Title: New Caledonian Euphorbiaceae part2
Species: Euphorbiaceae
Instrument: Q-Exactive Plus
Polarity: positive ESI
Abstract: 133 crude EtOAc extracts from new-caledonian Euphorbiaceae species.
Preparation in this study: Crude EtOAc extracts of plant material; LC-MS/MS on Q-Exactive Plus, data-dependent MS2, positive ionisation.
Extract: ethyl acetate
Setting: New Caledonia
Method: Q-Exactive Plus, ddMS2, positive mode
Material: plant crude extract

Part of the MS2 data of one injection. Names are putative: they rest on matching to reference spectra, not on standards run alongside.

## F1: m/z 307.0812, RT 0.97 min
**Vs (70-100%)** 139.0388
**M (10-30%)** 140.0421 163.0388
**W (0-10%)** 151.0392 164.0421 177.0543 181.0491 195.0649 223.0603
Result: Neutral formula C15H14O7 ([M+H]+); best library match Epigallocatechin, SMILES Oc1cc(O)c2c(c1)OC(c1cc(O)c(O)c(O)c1)C(O)C2. No standard was run, so an isomer is possible. Compound class: Phenylpropanoids and polyketides / Flavonoids.

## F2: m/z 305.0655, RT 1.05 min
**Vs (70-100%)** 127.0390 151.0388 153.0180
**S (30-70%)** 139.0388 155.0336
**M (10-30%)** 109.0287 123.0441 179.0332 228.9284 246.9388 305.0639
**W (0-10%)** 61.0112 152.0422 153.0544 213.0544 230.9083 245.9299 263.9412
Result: No annotation.

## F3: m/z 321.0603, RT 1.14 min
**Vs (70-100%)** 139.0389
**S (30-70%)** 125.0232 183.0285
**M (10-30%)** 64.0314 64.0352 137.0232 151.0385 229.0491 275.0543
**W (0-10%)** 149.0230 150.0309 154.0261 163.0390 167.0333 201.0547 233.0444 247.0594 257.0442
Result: Formula C15H12O8, ion [M+H]+. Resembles fuzhuanin A (O=C(O)c1cc(C2Oc3cc(O)cc(O)c3CC2O)cc(=O)o1) but not peak for peak; possibly an isomer. (Benzopyrans)

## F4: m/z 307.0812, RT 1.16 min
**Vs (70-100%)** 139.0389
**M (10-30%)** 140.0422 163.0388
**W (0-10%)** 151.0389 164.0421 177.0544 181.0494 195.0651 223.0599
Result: C15H14O7, seen as [M+H]+. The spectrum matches Epigallocatechin, Oc1cc(O)c2c(c1)OC(c1cc(O)c(O)c(O)c1)C(O)C2 (MSI level 2). Belongs to Phenylpropanoids and polyketides > Flavonoids.

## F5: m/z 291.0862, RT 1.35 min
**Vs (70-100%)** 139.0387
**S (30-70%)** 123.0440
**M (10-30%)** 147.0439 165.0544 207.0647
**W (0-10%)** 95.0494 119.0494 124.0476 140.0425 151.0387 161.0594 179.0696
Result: epicatechin, C15H14O6, [M+H]+, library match (level 2). SMILES Oc1cc(O)c2c(c1)OC(c1ccc(O)c(O)c1)C(O)C2 The isomer 3`,4,4`,5,7-Pentahydroxyflavan (Oc1cc(O)c2c(c1)OC(c1ccc(O)c(O)c1)CC2O) fits about as well. Belongs to Flavonoids.

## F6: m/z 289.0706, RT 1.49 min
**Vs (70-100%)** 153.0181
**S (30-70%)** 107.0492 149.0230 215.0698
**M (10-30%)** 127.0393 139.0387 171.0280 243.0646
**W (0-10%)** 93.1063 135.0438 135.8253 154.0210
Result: Putatively Dihydrokaempferol (C15H12O6, [M+H]+): O=C1c2c(O)cc(O)cc2OC(c2ccc(O)cc2)C1O. Belongs to Phenylpropanoids and polyketides / Flavonoids.

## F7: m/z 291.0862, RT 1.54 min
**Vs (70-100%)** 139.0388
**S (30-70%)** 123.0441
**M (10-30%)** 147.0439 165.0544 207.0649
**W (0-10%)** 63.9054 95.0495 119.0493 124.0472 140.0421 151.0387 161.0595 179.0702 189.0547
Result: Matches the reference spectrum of epicatechin. Formula C15H14O6, ion [M+H]+, structure Oc1cc(O)c2c(c1)OC(c1ccc(O)c(O)c1)C(O)C2. The spectrum does not separate it from 3`,4,4`,5,7-Pentahydroxyflavan (Oc1cc(O)c2c(c1)OC(c1ccc(O)c(O)c1)CC2O). Belongs to Phenylpropanoids and polyketides / Flavonoids.

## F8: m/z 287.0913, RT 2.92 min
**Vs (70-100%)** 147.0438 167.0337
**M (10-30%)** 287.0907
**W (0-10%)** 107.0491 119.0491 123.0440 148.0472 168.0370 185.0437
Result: Putatively Sakuranetin (C16H14O5, [M+H]+): COc1cc(O)c2c(c1)OC(c1ccc(O)cc1)CC2=O. Compound class: Flavonoids.

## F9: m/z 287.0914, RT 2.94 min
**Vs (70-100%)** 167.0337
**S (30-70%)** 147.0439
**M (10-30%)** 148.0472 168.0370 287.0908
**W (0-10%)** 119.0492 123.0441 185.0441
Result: Putatively Sakuranetin (C16H14O5, [M+H]+): COc1cc(O)c2c(c1)OC(c1ccc(O)cc1)CC2=O. Class: Phenylpropanoids and polyketides > Flavonoids.

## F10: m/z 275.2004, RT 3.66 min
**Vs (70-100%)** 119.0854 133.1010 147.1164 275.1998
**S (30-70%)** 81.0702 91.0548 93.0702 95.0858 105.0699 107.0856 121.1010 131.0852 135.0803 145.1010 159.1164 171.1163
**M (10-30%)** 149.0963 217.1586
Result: [M+H-H2O]+ of FA 18:4;O, C18H28O3; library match, given at the level the spectrum supports. Belongs to fatty acid.

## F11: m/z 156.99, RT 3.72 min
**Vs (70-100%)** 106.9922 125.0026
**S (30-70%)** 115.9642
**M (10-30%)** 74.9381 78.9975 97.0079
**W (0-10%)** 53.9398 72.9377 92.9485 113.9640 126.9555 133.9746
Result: No confident match or formula.

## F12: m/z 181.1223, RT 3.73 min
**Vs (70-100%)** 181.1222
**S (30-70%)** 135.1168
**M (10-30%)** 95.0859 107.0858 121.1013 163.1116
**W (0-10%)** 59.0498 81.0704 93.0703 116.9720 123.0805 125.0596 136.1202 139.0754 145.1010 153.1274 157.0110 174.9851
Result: [M+H]+, C11H16O2, CC1(C)CCCC2(C)OC(=O)C=C12, Dihydroactinidiolide [level 2]. Compound class: Organoheterocyclic compounds / Benzofurans.

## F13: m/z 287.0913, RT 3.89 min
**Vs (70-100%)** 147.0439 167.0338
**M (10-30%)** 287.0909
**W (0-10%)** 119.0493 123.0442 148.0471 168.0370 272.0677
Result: Neutral formula C16H14O5 ([M+H]+); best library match Sakuranetin, SMILES COc1cc(O)c2c(c1)OC(c1ccc(O)cc1)CC2=O. Compound class: Phenylpropanoids and polyketides / Flavonoids.

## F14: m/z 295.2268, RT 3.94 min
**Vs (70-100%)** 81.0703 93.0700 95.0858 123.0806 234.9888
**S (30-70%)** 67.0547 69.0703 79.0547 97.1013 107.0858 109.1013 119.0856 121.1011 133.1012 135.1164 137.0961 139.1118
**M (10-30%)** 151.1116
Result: [M+H]+ of C18H30O3. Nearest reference: FA 18:3;O; the fit is partial. Class: fatty acid.

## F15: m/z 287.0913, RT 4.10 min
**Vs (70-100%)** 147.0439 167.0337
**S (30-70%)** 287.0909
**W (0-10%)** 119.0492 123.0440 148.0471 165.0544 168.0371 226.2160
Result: C16H14O5, seen as [M+H]+. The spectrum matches Sakuranetin, c1(O)ccc(C2CC(=O)c3c(O)cc(OC)cc3O2)cc1 (MSI level 2). (Flavonoids)

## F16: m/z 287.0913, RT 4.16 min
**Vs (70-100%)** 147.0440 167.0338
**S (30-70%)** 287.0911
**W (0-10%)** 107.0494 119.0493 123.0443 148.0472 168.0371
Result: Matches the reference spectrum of Sakuranetin. Formula C16H14O5, ion [M+H]+, structure COc1cc(O)c2c(c1)OC(c1ccc(O)cc1)CC2=O. Belongs to Flavonoids.

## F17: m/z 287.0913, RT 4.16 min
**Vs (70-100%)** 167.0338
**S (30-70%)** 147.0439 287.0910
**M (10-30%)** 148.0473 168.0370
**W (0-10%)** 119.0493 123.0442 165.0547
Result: Neutral formula C16H14O5 ([M+H]+); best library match Sakuranetin, SMILES COc1cc(O)c2c(c1)OC(c1ccc(O)cc1)CC2=O. Class: Phenylpropanoids and polyketides > Flavonoids.

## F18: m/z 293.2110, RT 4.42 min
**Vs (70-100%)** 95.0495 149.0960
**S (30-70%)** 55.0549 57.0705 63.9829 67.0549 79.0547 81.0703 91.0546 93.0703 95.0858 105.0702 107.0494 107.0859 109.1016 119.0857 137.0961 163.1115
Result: FA 18:3;O2, C18H30O4, [M+H-H2O]+ (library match). Belongs to fatty acid.

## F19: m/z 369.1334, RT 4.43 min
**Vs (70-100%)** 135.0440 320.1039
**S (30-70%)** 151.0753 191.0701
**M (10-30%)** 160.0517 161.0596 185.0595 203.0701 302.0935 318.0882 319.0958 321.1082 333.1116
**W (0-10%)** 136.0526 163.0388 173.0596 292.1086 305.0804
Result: Neutral formula C21H20O6 ([M+H]+); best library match Kaerophyllin, SMILES COc1ccc(C=C2C(=O)OCC2Cc2ccc3c(c2)OCO3)cc1OC. Compound class: Furanoid lignans.

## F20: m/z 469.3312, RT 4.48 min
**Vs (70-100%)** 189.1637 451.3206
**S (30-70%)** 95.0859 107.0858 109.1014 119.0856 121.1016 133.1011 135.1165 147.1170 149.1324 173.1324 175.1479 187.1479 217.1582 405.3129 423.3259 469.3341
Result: [M+H]+ of C30H44O4; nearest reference CC1(C(=O)O)CCC2(C)CCC3(C)C(=C2C1)CC(=O)C1C2(C)CCC(=O)C(C)(C)C2CCC13C, or a close isomer.

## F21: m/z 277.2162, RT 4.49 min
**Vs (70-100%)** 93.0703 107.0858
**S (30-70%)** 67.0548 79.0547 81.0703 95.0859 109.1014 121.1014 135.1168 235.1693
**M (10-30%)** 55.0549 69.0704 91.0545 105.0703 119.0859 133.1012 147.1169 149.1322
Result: FA 18:3;O, C18H30O3, [M+H-H2O]+ (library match). The places of the oxygens and of any double bond are not determined. (fatty acid)

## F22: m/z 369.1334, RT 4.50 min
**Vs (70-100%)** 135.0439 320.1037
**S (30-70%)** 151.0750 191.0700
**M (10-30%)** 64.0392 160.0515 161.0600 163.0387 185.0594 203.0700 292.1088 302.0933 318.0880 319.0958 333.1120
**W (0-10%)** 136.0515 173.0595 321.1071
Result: Neutral formula C21H20O6 ([M+H]+); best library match Kaerophyllin, SMILES COc1ccc(C=C2C(=O)OCC2Cc2ccc3c(c2)OCO3)cc1OC. (Lignans, neolignans and related compounds / Furanoid lignans)

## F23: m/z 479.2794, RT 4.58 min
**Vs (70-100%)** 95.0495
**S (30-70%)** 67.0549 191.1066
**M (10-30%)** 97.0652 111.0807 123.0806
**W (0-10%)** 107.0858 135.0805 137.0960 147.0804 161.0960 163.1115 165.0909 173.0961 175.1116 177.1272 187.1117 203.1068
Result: Unknown.

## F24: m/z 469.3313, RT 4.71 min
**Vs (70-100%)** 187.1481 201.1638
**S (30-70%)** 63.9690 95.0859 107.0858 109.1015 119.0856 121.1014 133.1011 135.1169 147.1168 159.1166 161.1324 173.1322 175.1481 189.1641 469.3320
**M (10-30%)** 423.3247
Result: Formula C30H44O4 ([M+H]+), rings plus double bonds: 9. No structure assigned.

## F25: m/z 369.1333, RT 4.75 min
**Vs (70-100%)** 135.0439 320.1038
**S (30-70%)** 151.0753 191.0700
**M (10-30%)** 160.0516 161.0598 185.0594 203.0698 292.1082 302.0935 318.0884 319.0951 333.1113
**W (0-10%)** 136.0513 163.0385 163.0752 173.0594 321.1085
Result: [M+H]+ of Kaerophyllin (C21H20O6); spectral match. COc1ccc(C=C2C(=O)OCC2Cc2ccc3c(c2)OCO3)cc1OC. Class: Lignans, neolignans and related compounds / Furanoid lignans.

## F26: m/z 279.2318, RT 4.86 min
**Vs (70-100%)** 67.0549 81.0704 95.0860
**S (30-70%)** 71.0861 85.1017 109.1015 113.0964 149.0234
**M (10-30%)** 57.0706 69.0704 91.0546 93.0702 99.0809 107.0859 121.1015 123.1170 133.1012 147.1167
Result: C18H32O3, seen as [M+H-H2O]+: FA 18:2;O. Belongs to fatty acid.

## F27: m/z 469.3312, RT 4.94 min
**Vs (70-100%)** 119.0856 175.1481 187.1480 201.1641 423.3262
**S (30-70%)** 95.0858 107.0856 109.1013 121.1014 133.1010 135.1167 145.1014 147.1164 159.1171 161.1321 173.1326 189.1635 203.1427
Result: Level 3: C30H44O4 | [M+H]+ | CC1(C(=O)O)CCC2(C)CCC3(C)C(=C2C1)CC(=O)C1C2(C)CCC(=O)C(C)(C)C2CCC13C or isomer

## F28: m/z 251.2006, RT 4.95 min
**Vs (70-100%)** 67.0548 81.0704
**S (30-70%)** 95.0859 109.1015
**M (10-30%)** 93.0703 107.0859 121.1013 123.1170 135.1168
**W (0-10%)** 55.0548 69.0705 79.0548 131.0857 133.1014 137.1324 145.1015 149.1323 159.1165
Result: Tentative: Sclareolide (C16H26O2, [M+H]+), CC1(C)CCCC2(C)C1CCC1(C)OC(=O)CC12, or a close isomer. Belongs to Organoheterocyclic compounds > Naphthofurans.

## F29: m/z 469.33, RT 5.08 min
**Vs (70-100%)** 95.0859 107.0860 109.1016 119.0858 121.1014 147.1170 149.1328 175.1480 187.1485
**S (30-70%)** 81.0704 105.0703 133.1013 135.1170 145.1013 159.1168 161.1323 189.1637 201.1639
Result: Level 3: C30H44O4 | [M+H]+ | CC12CCC3(C)CCC(C)(C(=O)O)CC3=C1CC(=O)C1C3(C)CCC(=O)C(C)(C)C3CCC12C or isomer
